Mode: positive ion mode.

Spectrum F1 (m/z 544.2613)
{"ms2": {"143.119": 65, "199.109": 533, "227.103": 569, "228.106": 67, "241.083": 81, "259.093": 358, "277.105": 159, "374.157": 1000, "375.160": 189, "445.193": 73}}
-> C23H38N5O10+; most likely C23H37N5O10 as [M+H]+. No structure assigned. Class: Polypeptides. Retention 2.5 min.
Ranked candidates for C23H37N5O10 [M+H]+: CC(NC(=O)C(N)C(C)C)C(=O)N1CCCC1C(=O)NC(CCC(=O)O)C(=O)NC(CCC(=O)O)C(=O)O: 0.53 | CC(N)C(=O)NC(C(=O)N1CCCC1C(=O)NC(CCC(=O)O)C(=O)NC(CCC(=O)O)C(=O)O)C(C)C (in silico): 0.04 | something else: 0.43
Peak formulas, by exact mass: 259.093: C10H15N2O6+ | 277.105: C13H15N3O4+• | 374.157: C17H26O9+• | 445.193: C18H29N4O9+

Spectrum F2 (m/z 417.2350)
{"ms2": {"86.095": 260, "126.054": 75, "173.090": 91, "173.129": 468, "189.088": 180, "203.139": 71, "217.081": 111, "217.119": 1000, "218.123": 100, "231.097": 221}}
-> C18H33N4O7+; most likely C18H32N4O7 as [M+H]+. No structure assigned. Retention 2.7 min.
Peak formulas, by exact mass: 86.095: C5H12N+ | 126.054: C6H8NO2+ | 173.129: C8H17N2O2+ | 203.139: C9H19N2O3+ | 217.081: C8H13N2O5+ | 217.119: C9H17N2O4+ | 231.097: C9H15N2O5+

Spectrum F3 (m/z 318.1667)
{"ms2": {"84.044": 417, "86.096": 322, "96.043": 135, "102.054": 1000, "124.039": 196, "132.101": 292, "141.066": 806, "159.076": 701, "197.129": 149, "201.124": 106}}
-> C13H24N3O6+; most likely C13H23N3O6 as [M+H]+. No structure assigned. Retention 2.8 min.
Ranked candidates for C13H23N3O6 [M+H]+: Gly-Glu-Leu, CC(C)CC(NC(=O)C(CCC(=O)O)NC(=O)CN)C(=O)O: 0.12 | Gly-Glu-Ile, CCC(C)C(NC(=O)C(CCC(=O)O)NC(=O)CN)C(=O)O: 0.08 | something else: 0.80
Peak formulas, by exact mass: 84.044: C4H6NO+ | 86.096: C5H12N+ | 96.043: C5H6NO+ | 102.054: C4H8NO2+ | 124.039: C6H6NO2+ | 132.101: C6H14NO2+ | 141.066: C6H9N2O2+ | 159.076: C6H11N2O3+

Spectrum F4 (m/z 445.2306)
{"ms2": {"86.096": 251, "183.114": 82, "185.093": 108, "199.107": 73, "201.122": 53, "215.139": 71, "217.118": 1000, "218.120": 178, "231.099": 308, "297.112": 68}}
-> C19H33N4O8+; most likely C19H32N4O8 as [M+H]+. No structure assigned. Retention 2.8 min.
Peak formulas, by exact mass: 86.096: C5H12N+ | 185.093: C8H13N2O3+ | 199.107: C9H15N2O3+ | 215.139: C10H19N2O3+ | 217.118: C9H17N2O4+ | 231.099: C12H13N3O2+•

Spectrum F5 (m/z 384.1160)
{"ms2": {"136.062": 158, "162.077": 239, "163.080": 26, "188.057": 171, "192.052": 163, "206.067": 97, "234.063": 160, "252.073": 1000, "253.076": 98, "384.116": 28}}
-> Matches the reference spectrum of S-N6-succinyladenosine. Formula C14H17N5O8, ion [M+H]+, structure O=C(O)CC(Nc1ncnc2c1ncn2C1OC(CO)C(O)C1O)C(=O)O. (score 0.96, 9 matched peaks). Retention 2.9 min.
Peak formulas, by exact mass: 136.062: C5H6N5+ protonated adenine | 162.077: C7H8N5+ | 188.057: C8H6N5O+ | 192.052: C7H6N5O2+ | 206.067: C8H8N5O2+ | 234.063: C11H10N2O4+• | 252.073: C11H12N2O5+• | 384.116: C14H18N5O8+ (precursor)

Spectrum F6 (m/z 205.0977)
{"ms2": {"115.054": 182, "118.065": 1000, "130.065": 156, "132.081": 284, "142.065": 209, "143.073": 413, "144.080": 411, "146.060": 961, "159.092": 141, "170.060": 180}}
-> Level 2: Tryptophan | C11H12N2O2 | [M+H]+ | NC(Cc1c[nH]c2ccccc12)C(=O)O No standard was run, so an isomer is possible. Class: Organoheterocyclic compounds > Indoles and derivatives. Retention 2.9 min.
Peak formulas, by exact mass: 115.054: C9H7+ | 118.065: C8H8N+ (*c1c[nH]c2ccccc12) | 130.065: C9H8N+ indolylmethyl (quinolinium) | 132.081: C9H10N+ (*Cc1c[nH]c2ccccc12) | 142.065: C10H8N+ | 143.073: C10H9N+• | 144.080: C10H10N+ | 146.060: C9H8NO+ | 159.092: C10H11N2+ tryptophan immonium | 170.060: C11H8NO+

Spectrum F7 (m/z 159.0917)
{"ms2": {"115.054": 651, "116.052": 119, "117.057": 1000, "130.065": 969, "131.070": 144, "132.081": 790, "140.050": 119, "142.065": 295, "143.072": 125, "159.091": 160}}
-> C10H11N2+; most likely C10H10N2 as [M+H]+. No structure assigned. Class: Indoles and derivatives. Retention 2.9 min.
Ranked candidates for C10H10N2 [M+H]+: 1,2,3,4-tetrahydropyrrolo[2,3-b]indole, c1ccc2c3c([nH]c2c1)NCC3: 0.39 | 3-(aziridin-2-yl)-1H-indole, c1ccc2c(C3CN3)c[nH]c2c1: 0.10 | 2-(1H-indol-3-yl)ethanimine, N=CCc1c[nH]c2ccccc12: 0.06 | something else: 0.45
Peak formulas, by exact mass: 115.054: C9H7+ | 117.057: C8H7N+• | 130.065: C9H8N+ | 132.081: C9H10N+ | 142.065: C10H8N+ | 159.091: C10H11N2+ (precursor)

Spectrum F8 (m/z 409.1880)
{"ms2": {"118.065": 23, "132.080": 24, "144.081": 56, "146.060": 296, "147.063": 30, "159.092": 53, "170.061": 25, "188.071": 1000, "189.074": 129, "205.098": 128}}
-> Composition C22H25N4O4+; not identified further. Retention 2.9 min.
Ranked candidates for C11H12N2O2 [2M+H]+: Tryptophan, NC(Cc1c[nH]c2ccccc12)C(=O)O: 0.30 | something else: 0.70
Peak formulas, by exact mass: 144.081: C10H10N+ | 146.060: C9H8NO+ | 159.092: C10H11N2+ | 188.071: C11H10NO2+ | 205.098: C11H13N2O2+

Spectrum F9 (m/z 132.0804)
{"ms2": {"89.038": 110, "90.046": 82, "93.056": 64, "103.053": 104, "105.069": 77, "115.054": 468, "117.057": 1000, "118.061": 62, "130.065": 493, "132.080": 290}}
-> Composition C9H10N+; not identified further. May be an in-source fragment. Possibly an in-source product of F6. Retention 3.0 min.
Peak formulas, by exact mass: 89.038: C7H5+ | 105.069: C8H9+ | 115.054: C9H7+ | 117.057: C8H7N+• | 132.080: C9H10N+ (precursor)

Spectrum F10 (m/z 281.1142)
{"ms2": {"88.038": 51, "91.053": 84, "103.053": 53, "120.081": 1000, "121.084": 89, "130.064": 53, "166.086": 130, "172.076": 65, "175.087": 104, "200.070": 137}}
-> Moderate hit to Asp-Phe, C(=O)(NC(Cc1ccccc1)C(=O)O)C(N)CC(=O)O; C13H16N2O5 as [M+H]+. The formula is firmer than the structure. (Organic acids and derivatives / Carboxylic acids and derivatives). Retention 3.0 min.
Peak formulas, by exact mass: 91.053: C7H7+ | 103.053: C8H7+ | 120.081: C8H10N+ | 130.064: C9H8N+ | 166.086: C9H12NO2+ | 172.076: C11H10NO+ | 175.087: C10H11N2O+ | 200.070: C12H10NO2+

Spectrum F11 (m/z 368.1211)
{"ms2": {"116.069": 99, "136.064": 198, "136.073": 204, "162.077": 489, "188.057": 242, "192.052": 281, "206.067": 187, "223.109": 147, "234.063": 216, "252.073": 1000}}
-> C14H18N5O7+; most likely C14H17N5O7 as [M+H]+. No structure assigned. Class: Purine nucleosides. Retention 3.1 min.
Ranked candidates for C14H17N5O7 [M+H]+: O=C(O)CC(Nc1ncnc2c1ncn2C1CC(O)C(CO)O1)C(=O)O (in silico): 0.21 | something else: 0.79
Peak formulas, by exact mass: 162.077: C7H8N5+ | 188.057: C10H8N2O2+• | 206.067: C8H8N5O2+ | 252.073: C11H12N2O5+•

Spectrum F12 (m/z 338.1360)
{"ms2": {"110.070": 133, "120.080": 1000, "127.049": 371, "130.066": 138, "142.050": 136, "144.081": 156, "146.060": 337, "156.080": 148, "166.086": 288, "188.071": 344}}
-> C15H20N3O6+; most likely C15H19N3O6 as [M+H]+. No structure assigned. Retention 3.1 min.
Ranked candidates for C15H19N3O6 [M+H]+: Gly-Asp-Phe, NCC(=O)NC(CC(=O)O)C(=O)NC(Cc1ccccc1)C(=O)O: 0.30 | something else: 0.70
Peak formulas, by exact mass: 110.070: C5H8N3+ | 120.080: C8H10N+ | 127.049: C5H7N2O2+ | 130.066: C9H8N+ | 142.050: C6H8NO3+ | 144.081: C10H10N+ | 146.060: C9H8NO+ | 156.080: C11H10N+ | 166.086: C9H12NO2+ | 188.071: C11H10NO2+

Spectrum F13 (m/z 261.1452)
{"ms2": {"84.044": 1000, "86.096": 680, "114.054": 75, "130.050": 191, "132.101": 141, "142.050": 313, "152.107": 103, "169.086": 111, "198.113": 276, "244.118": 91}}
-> [M+H]+ of C11H20N2O5: gamma-Glutamylleucine, CC(C)CC(NC(=O)CCC(N)C(=O)O)C(=O)O, or an isomer much like it. Class: Carboxylic acids and derivatives. Retention 3.1 min.
Ranked candidates for C11H20N2O5 [M+H]+: gamma-Glutamylleucine, CC(C)CC(NC(=O)CCC(N)C(=O)O)C(=O)O: 0.48 | gamma-Glu-Ile, CCC(C)C(NC(=O)CCC(N)C(=O)O)C(=O)O: 0.05 | CC(C)CC(NC(CCC(N)=O)C(=O)O)C(=O)O: 0.04 | Glu-Leu, CC(C)CC(NC(=O)C(N)CCC(=O)O)C(=O)O: 0.03 | something else: 0.40
Peak formulas, by exact mass: 84.044: C4H6NO+ | 86.096: C5H12N+ | 114.054: C5H8NO2+ | 130.050: C5H8NO3+ | 132.101: C6H14NO2+ | 142.050: C6H8NO3+ | 152.107: C9H14NO+ | 169.086: C9H13O3+ | 198.113: C10H16NO3+ | 244.118: C11H18NO5+

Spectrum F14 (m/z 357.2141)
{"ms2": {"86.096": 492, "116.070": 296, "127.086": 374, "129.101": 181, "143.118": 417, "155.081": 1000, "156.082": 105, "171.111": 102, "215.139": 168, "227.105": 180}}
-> C16H29N4O5+; most likely C16H28N4O5 as [M+H]+. No structure assigned. Retention 3.2 min.
Ranked candidates for C16H28N4O5 [M+H]+: CC(C)CC(NC(=O)CNC(=O)C1CCCN1)C(=O)NC(C)C(=O)O (in silico): 0.09 | CCC(C)C(NC(=O)CNC(=O)C1CCCN1)C(=O)NC(C)C(=O)O (in silico): 0.08 | something else: 0.83
Peak formulas, by exact mass: 86.096: C5H12N+ | 116.070: C5H10NO2+ | 127.086: C6H11N2O+ | 129.101: C6H13N2O+ | 143.118: C7H15N2O+ | 155.081: C7H11N2O2+ | 215.139: C10H19N2O3+ | 227.105: C13H13N3O+•

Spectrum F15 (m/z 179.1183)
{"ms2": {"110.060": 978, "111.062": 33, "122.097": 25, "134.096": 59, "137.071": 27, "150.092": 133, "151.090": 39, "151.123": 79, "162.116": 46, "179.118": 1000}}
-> Composition C10H15N2O+; not identified further. Class: Pyridines and derivatives. Retention 3.2 min.
Peak formulas, by exact mass: 110.060: C6H8NO+ | 134.096: C9H12N+ | 150.092: C9H12NO+ | 151.123: C9H15N2+ | 179.118: C10H15N2O+ (precursor)

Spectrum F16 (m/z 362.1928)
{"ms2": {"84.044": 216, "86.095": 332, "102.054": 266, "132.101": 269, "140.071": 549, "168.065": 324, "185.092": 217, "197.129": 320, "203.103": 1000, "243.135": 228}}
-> C15H28N3O7+; most likely C15H27N3O7 as [M+H]+. No structure assigned. Retention 3.3 min.
Ranked candidates for C15H27N3O7 [M+H]+: Thr-Glu-Leu, CC(C)CC(NC(=O)C(CCC(=O)O)NC(=O)C(N)C(C)O)C(=O)O: 0.16 | Thr-Glu-Ile, CCC(C)C(NC(=O)C(CCC(=O)O)NC(=O)C(N)C(C)O)C(=O)O: 0.14 | something else: 0.70
Peak formulas, by exact mass: 84.044: C4H6NO+ | 102.054: C4H8NO2+ | 132.101: C6H14NO2+ | 140.071: C7H10NO2+ | 168.065: C8H10NO3+ | 185.092: C8H13N2O3+ | 203.103: C8H15N2O4+

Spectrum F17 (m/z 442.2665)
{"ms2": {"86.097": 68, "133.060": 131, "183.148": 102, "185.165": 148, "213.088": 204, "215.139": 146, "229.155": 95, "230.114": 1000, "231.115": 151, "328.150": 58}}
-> C20H36N5O6+; most likely C20H35N5O6 as [M+H]+. No structure assigned. Retention 3.3 min.
Ranked candidates for C20H35N5O6 [M+H]+: CCC(C)C(N)C(=O)NC(C(=O)N1CCCC1C(=O)NC(CC(N)=O)C(=O)O)C(C)C (in silico): 0.10 | CC(C)CC(N)C(=O)NC(C(=O)N1CCCC1C(=O)NC(CC(N)=O)C(=O)O)C(C)C (in silico): 0.07 | something else: 0.83
Peak formulas, by exact mass: 86.097: C5H12N+ | 133.060: C4H9N2O3+ | 183.148: C10H19N2O+ | 185.165: C10H21N2O+ | 215.139: C10H19N2O3+ | 230.114: C9H16N3O4+ | 328.150: C14H22N3O6+

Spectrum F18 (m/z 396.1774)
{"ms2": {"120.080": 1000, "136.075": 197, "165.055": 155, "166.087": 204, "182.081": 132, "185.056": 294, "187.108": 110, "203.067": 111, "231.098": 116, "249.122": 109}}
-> C18H26N3O7+; most likely C18H25N3O7 as [M+H]+. No structure assigned. Retention 3.3 min.
Ranked candidates for C18H25N3O7 [M+H]+: Phe-Glu-Thr, CC(O)C(NC(=O)C(CCC(=O)O)NC(=O)C(N)Cc1ccccc1)C(=O)O: 0.06 | Glu-Phe-Thr, CC(O)C(NC(=O)C(Cc1ccccc1)NC(=O)C(N)CCC(=O)O)C(=O)O: 0.05 | something else: 0.89
Peak formulas, by exact mass: 120.080: C8H10N+ | 136.075: C8H10NO+ | 182.081: C9H12NO3+ | 187.108: C8H15N2O3+ | 203.067: C7H11N2O5+ | 231.098: C9H15N2O5+ | 249.122: C13H17N2O3+

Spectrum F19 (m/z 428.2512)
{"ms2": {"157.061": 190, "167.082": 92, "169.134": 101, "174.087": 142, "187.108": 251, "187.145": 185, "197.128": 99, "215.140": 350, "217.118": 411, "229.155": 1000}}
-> Composition C19H34N5O6+; not identified further. This ion alone may not settle the call. Retention 3.4 min.
Peak formulas, by exact mass: 157.061: C6H9N2O3+ | 167.082: C8H11N2O2+ | 169.134: C9H17N2O+ | 174.087: C6H12N3O3+ | 187.108: C8H15N2O3+ | 197.128: C10H17N2O2+ | 217.118: C9H17N2O4+ | 229.155: C11H21N2O3+

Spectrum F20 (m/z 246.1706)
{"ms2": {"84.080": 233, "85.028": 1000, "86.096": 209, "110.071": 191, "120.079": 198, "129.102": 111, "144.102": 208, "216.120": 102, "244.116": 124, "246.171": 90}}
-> Composition C12H24NO4+; not identified further. Retention 3.5 min.
Peak formulas, by exact mass: 84.080: C5H10N+ | 85.028: C4H5O2+ | 86.096: C5H12N+ | 144.102: C7H14NO2+ | 246.171: C12H24NO4+ (precursor)

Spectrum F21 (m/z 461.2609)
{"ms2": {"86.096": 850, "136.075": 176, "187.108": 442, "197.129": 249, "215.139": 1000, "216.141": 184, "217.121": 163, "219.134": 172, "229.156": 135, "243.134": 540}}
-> C20H37N4O8+; most likely C20H36N4O8 as [M+H]+. No structure assigned. Retention 3.5 min.
Peak formulas, by exact mass: 86.096: C5H12N+ | 136.075: C8H10NO+ | 187.108: C8H15N2O3+ | 197.129: C10H17N2O2+ | 215.139: C10H19N2O3+ | 217.121: C12H15N3O+• | 219.134: C9H19N2O4+ | 229.156: C14H19N3+• | 243.134: C11H19N2O4+

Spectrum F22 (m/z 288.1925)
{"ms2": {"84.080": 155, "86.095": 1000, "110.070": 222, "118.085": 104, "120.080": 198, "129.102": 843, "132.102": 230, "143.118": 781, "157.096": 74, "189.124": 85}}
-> C13H26N3O4+; most likely C13H25N3O4 as [M+H]+. No structure assigned. Retention 3.6 min.
Ranked candidates for C13H25N3O4 [M+H]+: Gly-Val-Leu, CC(C)CC(NC(=O)C(NC(=O)CN)C(C)C)C(=O)O: 0.10 | Gly-Leu-Val, CC(C)CC(NC(=O)CN)C(=O)NC(C(=O)O)C(C)C: 0.08 | Leu-Gly-Val, CC(C)CC(N)C(=O)NCC(=O)NC(C(=O)O)C(C)C: 0.07 | Gly-Ile-Val, CCC(C)C(NC(=O)CN)C(=O)NC(C(=O)O)C(C)C: 0.06 | Gly-Val-Ile, CCC(C)C(NC(=O)C(NC(=O)CN)C(C)C)C(=O)O: 0.05 | something else: 0.64
Peak formulas, by exact mass: 84.080: C5H10N+ | 86.095: C5H12N+ | 120.080: C8H10N+ | 129.102: C6H13N2O+ | 132.102: C6H14NO2+ | 143.118: C7H15N2O+ | 189.124: C8H17N2O3+

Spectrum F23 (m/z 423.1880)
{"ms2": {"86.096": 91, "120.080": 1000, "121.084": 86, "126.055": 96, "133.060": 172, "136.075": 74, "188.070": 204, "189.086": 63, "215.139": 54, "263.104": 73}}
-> C19H27N4O7+; most likely C19H26N4O7 as [M+H]+. No structure assigned. Retention 3.6 min.
Ranked candidates for C19H26N4O7 [M+H]+: CC(=O)NC(C(=O)NC(Cc1ccccc1)C(=O)NC(CC(N)=O)C(=O)O)C(C)O (in silico): 0.10 | something else: 0.90
Peak formulas, by exact mass: 86.096: C5H12N+ | 120.080: C8H10N+ | 126.055: C6H8NO2+ | 133.060: C4H9N2O3+ | 136.075: C8H10NO+ | 188.070: C11H10NO2+ | 189.086: C7H13N2O4+ | 215.139: C10H19N2O3+

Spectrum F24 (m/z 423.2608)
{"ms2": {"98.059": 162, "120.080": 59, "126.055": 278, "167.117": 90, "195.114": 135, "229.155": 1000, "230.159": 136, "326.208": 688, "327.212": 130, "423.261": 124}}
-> C21H35N4O5+; most likely C21H34N4O5 as [M+H]+. No structure assigned. Class: Polypeptides. Retention 3.7 min.
Ranked candidates for C21H34N4O5 [M+H]+: CCC(C)C(NC(=O)C1CCCN1C(=O)C1CCCN1C(=O)C1CCCN1)C(=O)O (in silico): 0.14 | CC(C)CC(NC(=O)C1CCCN1C(=O)C1CCCN1C(=O)C1CCCN1)C(=O)O (in silico): 0.07 | something else: 0.79
Peak formulas, by exact mass: 98.059: C5H8NO+ | 120.080: C8H10N+ | 126.055: C6H8NO2+ | 167.117: C9H15N2O+ | 229.155: C11H21N2O3+ | 423.261: C21H35N4O5+ (precursor)

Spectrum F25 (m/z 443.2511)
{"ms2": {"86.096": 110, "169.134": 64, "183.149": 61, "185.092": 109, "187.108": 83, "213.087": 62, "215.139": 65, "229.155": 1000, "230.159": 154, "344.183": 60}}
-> C20H35N4O7+; most likely C20H34N4O7 as [M+H]+. No structure assigned. Retention 3.7 min.
Peak formulas, by exact mass: 86.096: C5H12N+ | 169.134: C9H17N2O+ | 183.149: C10H19N2O+ | 185.092: C8H13N2O3+ | 213.087: C9H13N2O4+ | 215.139: C10H19N2O3+ | 229.155: C11H21N2O3+

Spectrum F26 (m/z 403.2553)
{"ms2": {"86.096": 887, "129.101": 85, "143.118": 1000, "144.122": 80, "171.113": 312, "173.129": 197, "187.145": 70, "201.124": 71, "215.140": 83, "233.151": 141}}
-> C18H35N4O6+; most likely C18H34N4O6 as [M+H]+. No structure assigned. Retention 3.7 min.
Peak formulas, by exact mass: 86.096: C5H12N+ | 129.101: C6H13N2O+ | 143.118: C7H15N2O+ | 171.113: C8H15N2O2+ | 173.129: C8H17N2O2+

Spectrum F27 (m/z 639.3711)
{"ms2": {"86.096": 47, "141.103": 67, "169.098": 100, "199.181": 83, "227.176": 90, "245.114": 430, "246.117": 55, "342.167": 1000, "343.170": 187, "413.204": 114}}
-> C30H51N6O9+; most likely C30H50N6O9 as [M+H]+. No structure assigned. Retention 3.7 min.
Peak formulas, by exact mass: 86.096: C5H12N+ | 245.114: C11H13N6O+ | 413.204: C20H31NO8+•

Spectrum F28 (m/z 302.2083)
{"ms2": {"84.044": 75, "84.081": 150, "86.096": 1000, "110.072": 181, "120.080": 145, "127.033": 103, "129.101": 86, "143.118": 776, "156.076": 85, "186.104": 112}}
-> C14H28N3O4+; most likely C14H27N3O4 as [M+H]+. No structure assigned. Retention 3.9 min.
Peak formulas, by exact mass: 84.044: C4H6NO+ | 84.081: C5H10N+ | 86.096: C5H12N+ | 120.080: C8H10N+ | 143.118: C7H15N2O+ | 156.076: C6H10N3O2+ | 186.104: C13H14O+•

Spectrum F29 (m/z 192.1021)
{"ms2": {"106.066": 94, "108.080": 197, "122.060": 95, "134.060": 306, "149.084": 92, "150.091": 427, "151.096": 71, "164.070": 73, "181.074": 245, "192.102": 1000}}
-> Composition C11H14NO2+; not identified further. Retention 4.0 min.
Peak formulas, by exact mass: 106.066: C7H8N+ | 108.080: C7H10N+ | 122.060: C7H8NO+ | 134.060: C8H8NO+ | 149.084: C9H11NO+• | 150.091: C9H12NO+ | 164.070: C9H10NO2+ | 192.102: C11H14NO2+ (precursor)

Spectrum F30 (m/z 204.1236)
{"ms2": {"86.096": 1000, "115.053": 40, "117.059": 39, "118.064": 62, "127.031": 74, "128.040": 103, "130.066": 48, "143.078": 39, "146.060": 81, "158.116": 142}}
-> Composition C9H18NO4+; not identified further. Class: Carboxylic acids and derivatives. Retention 4.0 min.
Peak formulas, by exact mass: 86.096: C5H12N+ | 118.064: C8H8N+ | 158.116: C8H16NO2+

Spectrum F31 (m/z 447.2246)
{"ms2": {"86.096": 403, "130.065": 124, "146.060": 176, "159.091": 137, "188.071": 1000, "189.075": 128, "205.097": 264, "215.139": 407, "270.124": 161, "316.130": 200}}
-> C22H31N4O6+; most likely C22H30N4O6 as [M+H]+. No structure assigned. Class: Polypeptides. Retention 4.1 min.
Ranked candidates for C22H30N4O6 [M+H]+: CC(C)CC(N)C(=O)NC(CCC(=O)O)C(=O)NC(Cc1c[nH]c2ccccc12)C(=O)O: 0.46 | Neogen, CCC(C)C(N)C(=O)NC(CCC(=O)O)C(=O)NC(Cc1c[nH]c2ccccc12)C(=O)O: 0.15 | something else: 0.39
Peak formulas, by exact mass: 86.096: C5H12N+ | 130.065: C9H8N+ | 146.060: C9H8NO+ | 159.091: C10H11N2+ | 188.071: C11H10NO2+ | 205.097: C11H13N2O2+ | 215.139: C10H19N2O3+ | 270.124: C15H16N3O2+

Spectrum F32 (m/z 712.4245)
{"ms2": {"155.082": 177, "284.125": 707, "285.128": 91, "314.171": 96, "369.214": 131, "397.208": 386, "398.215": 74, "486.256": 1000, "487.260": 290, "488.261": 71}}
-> C33H58N7O10+; most likely C33H57N7O10 as [M+H]+. No structure assigned. Retention 4.1 min.
Peak formulas, by exact mass: 155.082: C7H11N2O2+ | 284.125: C13H14N7O+ | 397.208: C18H29N4O6+

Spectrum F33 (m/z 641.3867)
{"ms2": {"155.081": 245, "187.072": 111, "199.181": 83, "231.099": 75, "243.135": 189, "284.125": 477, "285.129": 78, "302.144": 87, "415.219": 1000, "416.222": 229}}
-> C30H53N6O9+; most likely C30H52N6O9 as [M+H]+. No structure assigned. Retention 4.2 min.
Peak formulas, by exact mass: 155.081: C7H11N2O2+ | 231.099: C10H11N6O+ | 243.135: C12H15N6+

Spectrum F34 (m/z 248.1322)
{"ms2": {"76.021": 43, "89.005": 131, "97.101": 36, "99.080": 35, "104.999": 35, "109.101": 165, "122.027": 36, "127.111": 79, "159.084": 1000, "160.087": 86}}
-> Composition C11H22NO3S+; not identified further. Class: Carboxylic acids and derivatives. Retention 4.2 min.
Peak formulas, by exact mass: 76.021: C2H6NS+ | 89.005: C3H5OS+ | 109.101: C8H13+ | 127.111: C8H15O+ | 159.084: C8H15OS+

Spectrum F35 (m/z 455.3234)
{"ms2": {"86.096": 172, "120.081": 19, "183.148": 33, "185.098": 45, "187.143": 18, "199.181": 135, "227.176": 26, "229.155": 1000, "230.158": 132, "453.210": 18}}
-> Composition C23H43N4O5+; not identified further. Class: Polypeptides. Retention 4.2 min.
Peak formulas, by exact mass: 86.096: C5H12N+ | 199.181: C11H23N2O+ | 229.155: C11H21N2O3+

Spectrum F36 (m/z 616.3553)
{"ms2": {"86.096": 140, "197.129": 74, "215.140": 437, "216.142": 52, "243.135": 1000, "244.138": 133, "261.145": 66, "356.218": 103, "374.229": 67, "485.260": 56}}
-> C28H50N5O10+; most likely C28H49N5O10 as [M+H]+. No structure assigned. Retention 4.3 min.
Peak formulas, by exact mass: 86.096: C5H12N+ | 197.129: C10H17N2O2+ | 215.140: C10H19N2O3+ | 243.135: C11H19N2O4+ | 485.260: C22H37N4O8+

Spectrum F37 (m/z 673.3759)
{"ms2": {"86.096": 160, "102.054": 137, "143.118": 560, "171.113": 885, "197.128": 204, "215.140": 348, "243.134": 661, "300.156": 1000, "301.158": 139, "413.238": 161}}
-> C30H53N6O11+; most likely C30H52N6O11 as [M+H]+. No structure assigned. Class: Carboxylic acids and derivatives. Retention 4.4 min.
Peak formulas, by exact mass: 86.096: C5H12N+ | 102.054: C4H8NO2+ | 143.118: C7H15N2O+ | 171.113: C8H15N2O2+ | 197.128: C10H17N2O2+

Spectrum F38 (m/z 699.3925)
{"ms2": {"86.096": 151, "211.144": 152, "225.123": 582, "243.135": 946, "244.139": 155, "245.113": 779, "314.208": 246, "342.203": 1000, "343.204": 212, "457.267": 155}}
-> Unassigned. Retention 4.4 min.

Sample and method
Organism or sample type: Kyphosus vaigiensis
Mass spectrometer: maXis
Preparation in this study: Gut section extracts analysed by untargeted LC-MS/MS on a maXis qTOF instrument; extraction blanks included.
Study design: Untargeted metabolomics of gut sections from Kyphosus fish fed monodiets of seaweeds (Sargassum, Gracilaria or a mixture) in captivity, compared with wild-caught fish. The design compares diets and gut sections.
Setting: farmed
Treatment: Gracilaria diet
Material: gut (foregut or midgut)
Study: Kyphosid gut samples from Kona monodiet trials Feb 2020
